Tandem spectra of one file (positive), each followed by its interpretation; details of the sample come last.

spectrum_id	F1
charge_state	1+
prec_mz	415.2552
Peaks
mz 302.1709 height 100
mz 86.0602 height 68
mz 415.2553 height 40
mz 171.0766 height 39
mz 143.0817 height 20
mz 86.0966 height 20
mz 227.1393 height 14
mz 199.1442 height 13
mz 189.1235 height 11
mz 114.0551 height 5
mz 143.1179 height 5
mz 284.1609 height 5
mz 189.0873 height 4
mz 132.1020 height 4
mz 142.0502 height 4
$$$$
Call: Likely formula C19H34N4O6 ([M+H]+, ion C19H35N4O6+). Class: Carboxylic acids and derivatives. RT = 2.3 min.
Peaks: 86.0602: C4H8NO+; 86.0966: C5H12N+; 114.0551: C5H8NO2+; 143.0817: C6H11N2O2+; 143.1179: C7H15N2O+; 171.0766: C7H11N2O3+; 189.0873: C7H13N2O4+; 189.1235: C8H17N2O3+; 199.1442: C10H19N2O2+; 227.1393: C11H19N2O3+ loss of C8H16N2O3; 284.1609: C13H22N3O4+ loss of C6H13NO2; 302.1709: C13H24N3O5+ loss of C6H11NO; 415.2553: C19H35N4O6+ (precursor)

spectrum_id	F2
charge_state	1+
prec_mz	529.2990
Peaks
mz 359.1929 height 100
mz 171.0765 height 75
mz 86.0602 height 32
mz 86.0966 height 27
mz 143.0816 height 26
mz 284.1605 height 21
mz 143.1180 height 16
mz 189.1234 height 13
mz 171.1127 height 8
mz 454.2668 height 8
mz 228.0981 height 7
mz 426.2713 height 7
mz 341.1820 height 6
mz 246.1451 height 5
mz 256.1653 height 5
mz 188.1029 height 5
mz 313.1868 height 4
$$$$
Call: Likely formula C23H40N6O8 ([M+H]+, ion C23H41N6O8+). RT = 2.3 min.
Peaks: 86.0602: C4H8NO+; 86.0966: C5H12N+; 143.0816: C6H11N2O2+; 143.1180: C7H15N2O+; 171.0765: C7H11N2O3+; 171.1127: C8H15N2O2+; 188.1029: C7H14N3O3+; 189.1234: C8H17N2O3+; 228.0981: C9H14N3O4+; 246.1451: C10H20N3O4+; 256.1653: C12H22N3O3+; 284.1605: C13H22N3O4+; 341.1820: C15H25N4O5+ loss of C8H16N2O3; 359.1929: C15H27N4O6+ loss of C8H14N2O2; 426.2713: C20H36N5O5+ loss of C3H5NO3; 454.2668: C21H36N5O6+ loss of C2H5NO2

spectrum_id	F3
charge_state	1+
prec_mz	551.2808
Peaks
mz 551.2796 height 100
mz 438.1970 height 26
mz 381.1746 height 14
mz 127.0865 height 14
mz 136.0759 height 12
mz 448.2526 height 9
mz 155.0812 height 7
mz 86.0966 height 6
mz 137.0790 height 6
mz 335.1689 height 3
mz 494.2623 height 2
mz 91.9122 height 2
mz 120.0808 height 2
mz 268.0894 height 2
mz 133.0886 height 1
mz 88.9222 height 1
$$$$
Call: Likely formula C23H40N6O8 ([M+Na]+, ion C23H40N6NaO8+). Another ion of the same compound would help confirm this. RT = 2.3 min.
Peaks: 86.0966: C5H12N+; 120.0808: C8H10N+; 127.0865: C6H11N2O+; 136.0759: C8H10NO+; 155.0812: C7H11N2O2+; 268.0894: C6H14N5O7+; 381.1746: C15H26N4NaO6+ loss of C8H14N2O2; 438.1970: C17H29N5NaO7+ loss of C6H11NO; 448.2526: C20H35N5NaO5+ loss of C3H5NO3; 494.2623: C23H36N5O7+ loss of H4NNaO; 551.2796: C23H40N6NaO8+ (precursor)

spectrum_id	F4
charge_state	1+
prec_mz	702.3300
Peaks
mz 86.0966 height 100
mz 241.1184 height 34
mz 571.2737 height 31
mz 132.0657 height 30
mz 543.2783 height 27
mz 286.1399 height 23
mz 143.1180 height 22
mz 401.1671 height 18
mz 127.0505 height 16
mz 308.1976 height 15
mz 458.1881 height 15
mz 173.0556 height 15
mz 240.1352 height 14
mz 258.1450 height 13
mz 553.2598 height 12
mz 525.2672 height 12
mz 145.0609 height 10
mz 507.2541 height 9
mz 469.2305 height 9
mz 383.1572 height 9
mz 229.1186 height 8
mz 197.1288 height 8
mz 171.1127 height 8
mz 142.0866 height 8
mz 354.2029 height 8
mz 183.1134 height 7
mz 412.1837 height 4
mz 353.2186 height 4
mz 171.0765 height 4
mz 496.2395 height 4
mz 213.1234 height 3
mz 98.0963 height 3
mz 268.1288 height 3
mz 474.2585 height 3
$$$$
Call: Likely formula C29H47N7O13 ([M+H]+, ion C29H48N7O13+). Class: Carboxylic acids and derivatives. RT = 2.3 min.
Peaks: 86.0966: C5H12N+; 127.0505: C5H7N2O2+; 132.0657: C5H10NO3+; 142.0866: C7H12NO2+; 143.1180: C7H15N2O+; 145.0609: C5H9N2O3+; 171.1127: C8H15N2O2+; 173.0556: C6H9N2O4+; 183.1134: C9H15N2O2+; 197.1288: C10H17N2O2+; 229.1186: C10H17N2O4+; 240.1352: C11H18N3O3+; 241.1184: C11H17N2O4+; 258.1450: C11H20N3O4+; 286.1399: C12H20N3O5+; 308.1976: C16H26N3O3+; 353.2186: C17H29N4O4+; 383.1572: C16H23N4O7+; 401.1671: C16H25N4O8+; 412.1837: C17H26N5O7+; 469.2305: C21H33N4O8+; 507.2541: C22H39N2O11+ loss of C7H9N5O2; 543.2783: C23H39N6O9+ loss of C6H9NO4; 553.2598: C23H41N2O13+ loss of C6H7N5

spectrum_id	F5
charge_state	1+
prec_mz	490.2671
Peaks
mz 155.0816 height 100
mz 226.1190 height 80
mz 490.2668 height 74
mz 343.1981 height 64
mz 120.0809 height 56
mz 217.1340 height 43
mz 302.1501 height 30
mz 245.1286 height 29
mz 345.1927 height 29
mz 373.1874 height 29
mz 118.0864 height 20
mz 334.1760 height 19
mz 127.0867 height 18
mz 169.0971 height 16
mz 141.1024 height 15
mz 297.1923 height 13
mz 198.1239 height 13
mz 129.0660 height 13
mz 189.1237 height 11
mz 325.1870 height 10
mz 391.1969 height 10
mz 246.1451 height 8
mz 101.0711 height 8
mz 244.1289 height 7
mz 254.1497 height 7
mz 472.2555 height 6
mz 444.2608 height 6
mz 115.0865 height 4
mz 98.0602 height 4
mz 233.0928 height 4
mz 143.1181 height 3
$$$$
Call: Likely formula C24H35N5O6 ([M+H]+, ion C24H36N5O6+). Class: Polypeptides. RT = 2.3 min.
Peaks: 98.0602: C5H8NO+; 101.0711: C4H9N2O+; 115.0865: C5H11N2O+; 118.0864: C5H12NO2+; 120.0809: C8H10N+; 127.0867: C6H11N2O+; 129.0660: C5H9N2O2+; 141.1024: C7H13N2O+; 155.0816: C7H11N2O2+; 169.0971: C8H13N2O2+; 189.1237: C8H17N2O3+; 198.1239: C9H16N3O2+; 217.1340: C13H17N2O+; 226.1190: C10H16N3O3+; 233.0928: C12H13N2O3+; 244.1289: C10H18N3O4+; 245.1286: C14H17N2O2+; 246.1451: C10H20N3O4+; 254.1497: C12H20N3O3+; 297.1923: C14H25N4O3+ loss of C10H11NO3; 302.1501: C16H20N3O3+ loss of C8H16N2O3; 325.1870: C15H25N4O4+ loss of C9H11NO2; 334.1760: C17H24N3O4+ loss of C7H12N2O2; 343.1981: C15H27N4O5+ loss of C9H9NO; 345.1927: C18H25N4O3+ loss of C6H11NO3; 373.1874: C19H25N4O4+ loss of C5H11NO2; 391.1969: C19H27N4O5+ loss of C5H9NO; 444.2608: C23H34N5O4+ loss of CH2O2; 472.2555: C24H34N5O5+ loss of H2O; 490.2668: C24H36N5O6+ (precursor)
Candidates for C24H35N5O6 [M+H]+, with the chance of each: 0.22 CC(NC(=O)CNC(=O)C1CCCN1C(=O)C(N)Cc1ccccc1)C(=O)NC(C(=O)O)C(C)C (in silico); 0.78 not listed

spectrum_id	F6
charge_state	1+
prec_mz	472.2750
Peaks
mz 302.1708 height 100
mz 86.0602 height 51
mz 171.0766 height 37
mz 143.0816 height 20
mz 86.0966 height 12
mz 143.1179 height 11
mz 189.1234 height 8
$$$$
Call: Likely formula C21H37N5O7 ([M+H]+, ion C21H38N5O7+). Class: Carboxylic acids and derivatives. RT = 2.3 min.
Peaks: 86.0602: C4H8NO+; 86.0966: C5H12N+; 143.0816: C6H11N2O2+; 143.1179: C7H15N2O+; 171.0766: C7H11N2O3+; 189.1234: C8H17N2O3+; 302.1708: C13H24N3O5+ loss of C8H14N2O2

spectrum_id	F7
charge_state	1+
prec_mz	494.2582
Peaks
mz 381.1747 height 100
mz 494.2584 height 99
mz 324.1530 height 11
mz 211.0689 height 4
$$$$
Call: Likely formula C21H37N5O7 ([M+Na]+, ion C21H37N5NaO7+). RT = 2.3 min.
Peaks: 324.1530: C13H23N3NaO5+ loss of C8H14N2O2; 381.1747: C15H26N4NaO6+ loss of C6H11NO; 494.2584: C21H37N5NaO7+ (precursor)

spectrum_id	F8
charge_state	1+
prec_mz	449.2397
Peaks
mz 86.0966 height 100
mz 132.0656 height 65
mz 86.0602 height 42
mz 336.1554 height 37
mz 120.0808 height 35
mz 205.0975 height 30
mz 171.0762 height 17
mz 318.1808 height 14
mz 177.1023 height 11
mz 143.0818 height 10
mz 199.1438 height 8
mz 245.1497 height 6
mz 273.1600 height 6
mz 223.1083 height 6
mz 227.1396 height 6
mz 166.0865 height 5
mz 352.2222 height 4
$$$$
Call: Likely formula C22H32N4O6 ([M+H]+, ion C22H33N4O6+). Class: Carboxylic acids and derivatives. RT = 2.4 min.
Peaks: 86.0602: C4H8NO+; 86.0966: C5H12N+; 120.0808: C8H10N+; 132.0656: C5H10NO3+; 143.0818: C6H11N2O2+; 166.0865: C9H12NO2+; 171.0762: C7H11N2O3+; 177.1023: C10H13N2O+; 199.1438: C10H19N2O2+; 205.0975: C11H13N2O2+; 223.1083: C11H15N2O3+; 227.1396: C11H19N2O3+; 245.1497: C11H21N2O4+; 273.1600: C16H21N2O2+ loss of C6H12N2O4; 318.1808: C17H24N3O3+ loss of C5H9NO3; 336.1554: C16H22N3O5+ loss of C6H11NO; 352.2222: C18H30N3O4+ loss of C4H3NO2

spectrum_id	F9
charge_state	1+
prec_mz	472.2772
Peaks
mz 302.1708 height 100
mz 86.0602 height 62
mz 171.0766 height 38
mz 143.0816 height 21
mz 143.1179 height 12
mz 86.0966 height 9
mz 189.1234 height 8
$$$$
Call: Likely formula C21H37N5O7 ([M+H]+, ion C21H38N5O7+). Class: Carboxylic acids and derivatives. RT = 2.4 min.
Peaks: 86.0602: C4H8NO+; 86.0966: C5H12N+; 143.0816: C6H11N2O2+; 143.1179: C7H15N2O+; 171.0766: C7H11N2O3+; 189.1234: C8H17N2O3+; 302.1708: C13H24N3O5+ loss of C8H14N2O2

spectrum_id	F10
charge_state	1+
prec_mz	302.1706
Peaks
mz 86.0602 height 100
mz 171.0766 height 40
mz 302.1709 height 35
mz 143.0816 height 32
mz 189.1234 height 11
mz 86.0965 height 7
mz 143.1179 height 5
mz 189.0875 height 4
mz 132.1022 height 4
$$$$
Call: Likely formula C13H23N3O5 ([M+H]+, ion C13H24N3O5+). Class: Carboxylic acids and derivatives. RT = 2.4 min.
Peaks: 86.0602: C4H8NO+; 86.0965: C5H12N+; 143.0816: C6H11N2O2+ loss of C7H13NO3; 143.1179: C7H15N2O+ loss of C6H9NO4; 171.0766: C7H11N2O3+ loss of C6H13NO2; 189.1234: C8H17N2O3+ loss of C5H7NO2; 302.1709: C13H24N3O5+ (precursor)
Candidates for C13H23N3O5 [M+H]+, with the chance of each: 0.10 CC(C)CC(NC(=O)CNC(=O)C1CC(O)CN1)C(=O)O (in silico); 0.06 CCC(C)C(NC(=O)CNC(=O)C1CC(O)CN1)C(=O)O (in silico); 0.84 not listed

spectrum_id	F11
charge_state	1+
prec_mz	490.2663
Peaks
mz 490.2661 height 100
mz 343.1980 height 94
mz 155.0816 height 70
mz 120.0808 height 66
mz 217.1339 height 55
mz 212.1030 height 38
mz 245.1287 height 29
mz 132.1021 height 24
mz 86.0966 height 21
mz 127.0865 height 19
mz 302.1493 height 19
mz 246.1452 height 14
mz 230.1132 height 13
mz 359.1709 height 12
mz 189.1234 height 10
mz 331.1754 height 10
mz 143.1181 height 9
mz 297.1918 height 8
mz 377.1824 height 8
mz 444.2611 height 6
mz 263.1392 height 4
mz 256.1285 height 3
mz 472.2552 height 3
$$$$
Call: Likely formula C24H35N5O6 ([M+H]+, ion C24H36N5O6+). Class: Polypeptides. RT = 2.5 min.
Peaks: 86.0966: C5H12N+; 120.0808: C8H10N+; 127.0865: C6H11N2O+; 132.1021: C6H14NO2+; 143.1181: C7H15N2O+; 155.0816: C7H11N2O2+; 189.1234: C8H17N2O3+; 212.1030: C9H14N3O3+; 217.1339: C13H17N2O+; 230.1132: C9H16N3O4+; 245.1287: C14H17N2O2+; 246.1452: C10H20N3O4+; 297.1918: C14H25N4O3+ loss of C10H11NO3; 302.1493: C16H20N3O3+ loss of C8H16N2O3; 343.1980: C15H27N4O5+ loss of C9H9NO; 359.1709: C18H23N4O4+ loss of C6H13NO2; 377.1824: C18H25N4O5+ loss of C6H11NO; 444.2611: C23H34N5O4+ loss of CH2O2; 490.2661: C24H36N5O6+ (precursor)

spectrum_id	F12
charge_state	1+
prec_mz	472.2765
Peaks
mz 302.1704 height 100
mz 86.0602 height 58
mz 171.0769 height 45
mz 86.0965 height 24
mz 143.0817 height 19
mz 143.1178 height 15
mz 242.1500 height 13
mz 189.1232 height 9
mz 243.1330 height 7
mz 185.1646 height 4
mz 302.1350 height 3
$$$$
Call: Likely formula C21H37N5O7 ([M+H]+, ion C21H38N5O7+). Class: Carboxylic acids and derivatives. RT = 2.5 min.
Peaks: 86.0602: C4H8NO+; 86.0965: C5H12N+; 143.0817: C6H11N2O2+; 143.1178: C7H15N2O+; 171.0769: C7H11N2O3+; 185.1646: C10H21N2O+; 189.1232: C8H17N2O3+; 242.1500: C11H20N3O3+; 302.1704: C13H24N3O5+ loss of C8H14N2O2

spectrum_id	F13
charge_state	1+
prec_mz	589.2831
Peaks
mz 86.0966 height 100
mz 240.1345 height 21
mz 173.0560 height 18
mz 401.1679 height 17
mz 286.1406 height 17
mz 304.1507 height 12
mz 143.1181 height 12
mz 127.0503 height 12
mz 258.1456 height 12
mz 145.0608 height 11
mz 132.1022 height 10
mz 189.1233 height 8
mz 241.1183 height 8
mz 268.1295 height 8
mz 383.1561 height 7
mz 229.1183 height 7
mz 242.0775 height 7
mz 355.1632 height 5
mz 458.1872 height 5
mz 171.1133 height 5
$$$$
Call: Likely formula C24H40N6O11 ([M+H]+, ion C24H41N6O11+). RT = 2.5 min.
Peaks: 86.0966: C5H12N+; 127.0503: C5H7N2O2+; 132.1022: C6H14NO2+; 143.1181: C7H15N2O+; 145.0608: C5H9N2O3+; 171.1133: C8H15N2O2+; 173.0560: C6H9N2O4+; 189.1233: C8H17N2O3+; 229.1183: C10H17N2O4+; 240.1345: C11H18N3O3+; 241.1183: C11H17N2O4+; 242.0775: C9H12N3O5+; 258.1456: C11H20N3O4+; 268.1295: C12H18N3O4+; 286.1406: C12H20N3O5+; 304.1507: C12H22N3O6+; 458.1872: C18H28N5O9+ loss of C6H13NO2

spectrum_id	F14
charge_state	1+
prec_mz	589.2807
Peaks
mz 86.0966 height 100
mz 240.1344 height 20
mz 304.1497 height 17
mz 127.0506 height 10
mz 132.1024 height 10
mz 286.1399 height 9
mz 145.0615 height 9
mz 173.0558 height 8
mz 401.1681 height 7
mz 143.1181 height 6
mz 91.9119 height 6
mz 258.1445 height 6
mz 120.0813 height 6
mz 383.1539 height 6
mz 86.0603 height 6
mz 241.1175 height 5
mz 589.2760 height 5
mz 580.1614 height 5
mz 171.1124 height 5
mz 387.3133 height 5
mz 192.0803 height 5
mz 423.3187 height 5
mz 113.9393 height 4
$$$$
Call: Likely formula C24H40N6O11 ([M+H]+, ion C24H41N6O11+). RT = 2.5 min.
Peaks: 86.0603: C4H8NO+; 86.0966: C5H12N+; 120.0813: C8H10N+; 127.0506: C5H7N2O2+; 132.1024: C6H14NO2+; 143.1181: C7H15N2O+; 145.0615: C5H9N2O3+; 171.1124: C8H15N2O2+; 173.0558: C6H9N2O4+; 192.0803: C14H10N+; 240.1344: C11H18N3O3+; 241.1175: C11H17N2O4+; 258.1445: C11H20N3O4+; 286.1399: C12H20N3O5+; 304.1497: C12H22N3O6+

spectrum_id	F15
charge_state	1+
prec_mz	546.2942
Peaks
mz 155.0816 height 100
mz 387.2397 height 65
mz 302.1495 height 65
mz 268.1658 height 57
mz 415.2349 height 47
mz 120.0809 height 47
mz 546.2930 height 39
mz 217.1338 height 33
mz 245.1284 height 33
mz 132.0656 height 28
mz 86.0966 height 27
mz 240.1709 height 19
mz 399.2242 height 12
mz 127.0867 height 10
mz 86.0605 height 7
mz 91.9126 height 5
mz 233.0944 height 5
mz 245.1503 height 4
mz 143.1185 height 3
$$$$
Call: Likely formula C27H39N5O7 ([M+H]+, ion C27H40N5O7+). RT = 2.5 min.
Peaks: 86.0605: C4H8NO+; 86.0966: C5H12N+; 120.0809: C8H10N+; 127.0867: C6H11N2O+; 132.0656: C5H10NO3+; 155.0816: C7H11N2O2+; 217.1338: C13H17N2O+; 240.1709: C12H22N3O2+; 245.1284: C14H17N2O2+; 245.1503: C11H21N2O4+; 268.1658: C13H22N3O3+; 302.1495: C16H20N3O3+; 387.2397: C21H31N4O3+ loss of C6H9NO4; 399.2242: C18H31N4O6+ loss of C9H9NO; 415.2349: C22H31N4O4+ loss of C5H9NO3; 546.2930: C27H40N5O7+ (precursor)

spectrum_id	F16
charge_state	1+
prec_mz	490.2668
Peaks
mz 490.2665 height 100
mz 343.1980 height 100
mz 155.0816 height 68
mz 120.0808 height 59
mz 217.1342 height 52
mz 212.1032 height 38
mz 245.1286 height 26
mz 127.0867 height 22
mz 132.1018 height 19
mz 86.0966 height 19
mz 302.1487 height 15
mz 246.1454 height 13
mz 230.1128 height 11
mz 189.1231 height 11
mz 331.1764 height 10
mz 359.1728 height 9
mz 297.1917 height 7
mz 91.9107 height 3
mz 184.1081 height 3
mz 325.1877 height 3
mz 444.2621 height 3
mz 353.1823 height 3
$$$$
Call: Likely formula C24H35N5O6 ([M+H]+, ion C24H36N5O6+). Class: Polypeptides. RT = 2.5 min.
Peaks: 86.0966: C5H12N+; 120.0808: C8H10N+; 127.0867: C6H11N2O+; 132.1018: C6H14NO2+; 155.0816: C7H11N2O2+; 189.1231: C8H17N2O3+; 212.1032: C9H14N3O3+; 217.1342: C13H17N2O+; 230.1128: C9H16N3O4+; 245.1286: C14H17N2O2+; 246.1454: C10H20N3O4+; 297.1917: C14H25N4O3+ loss of C10H11NO3; 331.1764: C17H23N4O3+ loss of C7H13NO3; 343.1980: C15H27N4O5+ loss of C9H9NO; 490.2665: C24H36N5O6+ (precursor)

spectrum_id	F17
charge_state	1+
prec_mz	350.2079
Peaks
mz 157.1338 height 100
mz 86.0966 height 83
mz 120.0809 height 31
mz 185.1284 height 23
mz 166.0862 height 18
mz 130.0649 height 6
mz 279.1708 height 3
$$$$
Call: Ion formula C18H28N3O4+; adduct and structure open. Class: Polypeptides. RT = 2.6 min.
Peaks: 86.0966: C5H12N+; 120.0809: C8H10N+; 130.0649: C9H8N+; 157.1338: C8H17N2O+ loss of C10H11NO3; 166.0862: C9H12NO2+ loss of C9H16N2O2; 185.1284: C9H17N2O2+ loss of C9H11NO2

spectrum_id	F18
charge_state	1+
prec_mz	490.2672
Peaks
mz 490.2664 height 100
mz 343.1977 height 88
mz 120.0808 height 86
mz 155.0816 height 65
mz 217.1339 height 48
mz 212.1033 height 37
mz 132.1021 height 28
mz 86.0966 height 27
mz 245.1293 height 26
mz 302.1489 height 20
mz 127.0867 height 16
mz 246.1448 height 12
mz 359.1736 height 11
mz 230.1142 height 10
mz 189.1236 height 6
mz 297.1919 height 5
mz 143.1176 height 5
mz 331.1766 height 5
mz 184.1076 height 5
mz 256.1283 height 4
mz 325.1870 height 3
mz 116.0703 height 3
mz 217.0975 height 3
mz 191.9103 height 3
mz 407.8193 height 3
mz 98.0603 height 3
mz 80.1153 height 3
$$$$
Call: Likely formula C24H35N5O6 ([M+H]+, ion C24H36N5O6+). Class: Polypeptides. RT = 2.6 min.
Peaks: 86.0966: C5H12N+; 120.0808: C8H10N+; 127.0867: C6H11N2O+; 132.1021: C6H14NO2+; 143.1176: C7H15N2O+; 155.0816: C7H11N2O2+; 184.1076: C8H14N3O2+; 189.1236: C8H17N2O3+; 212.1033: C9H14N3O3+; 217.1339: C13H17N2O+; 230.1142: C9H16N3O4+; 245.1293: C14H17N2O2+; 246.1448: C10H20N3O4+; 297.1919: C14H25N4O3+ loss of C10H11NO3; 331.1766: C17H23N4O3+ loss of C7H13NO3; 343.1977: C15H27N4O5+ loss of C9H9NO; 490.2664: C24H36N5O6+ (precursor)

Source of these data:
Species: Pseudomonas sp. 1606
Instrument: Q Exactive
Preparation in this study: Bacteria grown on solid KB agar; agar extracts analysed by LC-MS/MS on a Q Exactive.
Time: 48 h
Dataset: Pseud Bac interaction
Keywords: Bacterial interactions
